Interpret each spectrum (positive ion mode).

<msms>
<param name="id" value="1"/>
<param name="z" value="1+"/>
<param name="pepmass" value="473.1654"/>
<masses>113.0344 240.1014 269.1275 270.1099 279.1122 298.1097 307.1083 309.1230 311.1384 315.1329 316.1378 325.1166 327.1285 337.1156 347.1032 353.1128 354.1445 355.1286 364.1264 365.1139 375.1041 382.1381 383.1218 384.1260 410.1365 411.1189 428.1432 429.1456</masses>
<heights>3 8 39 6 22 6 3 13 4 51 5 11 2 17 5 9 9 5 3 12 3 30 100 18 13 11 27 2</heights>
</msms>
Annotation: Likely formula C22H24N4O8 ([M+H]+, ion C22H25N4O8+). Class: Carboxylic acids and derivatives. RT = 2.9 min.
Possible structures for C22H24N4O8 [M+H]+ (probability): 0.32 NC(=O)C(O)C1NC(=O)C(N)Cc2ccc(O)c(c2)Oc2cccc(c2)CC(C(=O)O)NC1=O; 0.12 NC(=O)C(O)C1N=C(O)C(N)Cc2ccc(O)c(c2)Oc2ccc(cc2)CC(C(=O)O)N=C1O; 0.56 other
Assigned peaks: 428.1432 C21H22N3O7+ (loss of CH3NO); 411.1189 C21H19N2O7+ (loss of CH6N2O); 383.1218 C20H19N2O6+ (loss of C2H6N2O2); 382.1381 C20H20N3O5+ (loss of C2H5NO3); 365.1139 C20H17N2O5+; 355.1286 C19H19N2O5+; 354.1445 C19H20N3O4+; 353.1128 C19H17N2O5+; 347.1032 C20H15N2O4+; 337.1156 C16H19NO7+•; 325.1166 C18H17N2O4+; 315.1329 C17H19N2O4+; 311.1384 C18H19N2O3+; 309.1230 C18H17N2O3+; 279.1122 C17H15N2O2+; 269.1275 C16H17N2O2+; 240.1014 C15H14NO2+

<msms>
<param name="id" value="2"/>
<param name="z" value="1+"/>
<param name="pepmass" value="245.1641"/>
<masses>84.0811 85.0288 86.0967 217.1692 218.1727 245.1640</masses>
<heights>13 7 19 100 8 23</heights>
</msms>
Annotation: Likely formula C15H20N2O ([M+H]+, ion C15H21N2O+). Class: Carboxylic acids and derivatives. RT = 2.9 min.
Possible structures for C15H20N2O [M+H]+ (probability): 0.27 Verruculotoxin, OC1=NC(Cc2ccccc2)CN2CCCCC12; 0.73 other
Assigned peaks: 245.1640 precursor; 217.1692 C14H21N2+ (loss of CO); 86.0967 C5H12N+; 84.0811 C5H10N+

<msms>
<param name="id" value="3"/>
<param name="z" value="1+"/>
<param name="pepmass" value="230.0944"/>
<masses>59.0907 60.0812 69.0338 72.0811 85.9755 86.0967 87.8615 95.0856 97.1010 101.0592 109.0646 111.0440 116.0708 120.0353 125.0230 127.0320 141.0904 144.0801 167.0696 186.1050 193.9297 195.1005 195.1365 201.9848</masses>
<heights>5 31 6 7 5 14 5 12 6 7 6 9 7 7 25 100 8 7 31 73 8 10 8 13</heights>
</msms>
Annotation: Composition C9H16N3O2S+; not identified further. Class: Carboxylic acids and derivatives. RT = 2.9 min.
Assigned peaks: 186.1050 C8H16N3S+ (loss of CO2); 167.0696 C7H9N3O2+•; 141.0904 C8H13O2+ (loss of CH3N3S); 127.0320 C5H7N2S+; 116.0708 C5H10NO2+; 111.0440 C6H7O2+; 109.0646 C7H9O+; 101.0592 C5H9O2+; 97.1010 C7H13+; 95.0856 C7H11+; 86.0967 C5H12N+; 72.0811 C4H10N+; 69.0338 C4H5O+; 60.0812 C3H10N+

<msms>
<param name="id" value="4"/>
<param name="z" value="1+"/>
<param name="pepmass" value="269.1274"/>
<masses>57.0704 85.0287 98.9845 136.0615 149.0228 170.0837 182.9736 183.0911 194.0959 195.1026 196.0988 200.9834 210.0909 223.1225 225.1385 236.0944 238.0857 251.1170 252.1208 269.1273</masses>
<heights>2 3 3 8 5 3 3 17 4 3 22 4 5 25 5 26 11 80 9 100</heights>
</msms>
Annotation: Composition C16H17N2O2+; not identified further. RT = 2.9 min.
Assigned peaks: 269.1273 precursor; 251.1170 C16H15N2O+ (loss of H2O); 238.0857 C15H12NO2+ (loss of CH5N); 236.0944 C15H12N2O+•; 225.1385 C15H17N2+ (loss of CO2); 223.1225 C15H15N2+ (loss of CH2O2); 210.0909 C14H12NO+ (loss of C2H5NO); 196.0988 C13H12N2+•; 194.0959 C14H12N+ (loss of C2H5NO2); 183.0911 C12H11N2+ (loss of C4H6O2)

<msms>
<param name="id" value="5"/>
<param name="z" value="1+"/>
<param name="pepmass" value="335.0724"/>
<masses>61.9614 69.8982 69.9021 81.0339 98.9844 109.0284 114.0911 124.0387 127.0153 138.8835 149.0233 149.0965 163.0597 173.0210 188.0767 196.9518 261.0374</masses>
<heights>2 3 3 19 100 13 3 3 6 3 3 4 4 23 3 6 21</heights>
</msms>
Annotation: Likely formula C9H19O11P ([M+H]+, ion C9H20O11P+). Class: Glycerophospholipids. RT = 2.9 min.
Possible structures for C9H19O11P [M+H]+ (probability): 0.39 Glycerylphosphoinositol, O=P(O)(OCC(O)CO)OC1C(O)C(O)C(O)C(O)C1O; 0.04 O=P(O)(OCC(O)CO)OC1OC(CO)C(O)C(O)C1O; 0.03 O=P(O)(OC(CO)CO)OC1C(O)C(O)C(O)C(O)C1O (in silico); 0.54 other
Assigned peaks: 261.0374 C6H14O9P+ (loss of C3H6O2); 173.0210 C3H10O6P+; 163.0597 C6H11O5+; 127.0153 C2H8O4P+; 109.0284 C6H5O2+; 98.9844 H4O4P+; 81.0339 C5H5O+

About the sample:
The study covers: Bacteria, Fungi
MS platform: Q Exactive Plus
Preparation in this study: Swabs preserved in 50% ethanol; HPLC-MS/MS on Q Exactive, XBridge BEH Shield RP18 column, water/acetonitrile with 0.1% formic acid, positive mode, HCD MS2; Compound Discoverer processing.
Material: building material coupon swab
Setting: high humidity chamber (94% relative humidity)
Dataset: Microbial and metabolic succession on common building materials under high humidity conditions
Tags: metabolomics, built environment
